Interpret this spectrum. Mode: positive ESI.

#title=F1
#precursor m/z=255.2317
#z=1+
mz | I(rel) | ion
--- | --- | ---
83.048 | 24 | C5H7O+
98.111 | 21 | 
109.102 | 22 | C8H13+
121.099 | 24 | 
129.089 | 18 | 
135.119 | 25 | 
139.114 | 35 | 
140.182 | 13 | 
151.152 | 13 | 
167.142 | 19 | C11H19O+
181.152 | 15 | 
185.153 | 27 | C11H21O2+
191.104 | 17 | 
195.135 | 23 | 
209.992 | 13 | 
219.210 | 90 | C16H27+
237.221 | 100 | C16H29O+
255.232 | 48 | C16H31O2+ (precursor)
Interpretation: Likely formula C16H30O2 ([M+H]+, ion C16H31O2+). It comes off at 143 s.

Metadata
Acquired on: maXis
Run type: blank
Project: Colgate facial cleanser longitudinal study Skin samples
Tags: Facial cleanser, skin, temporal
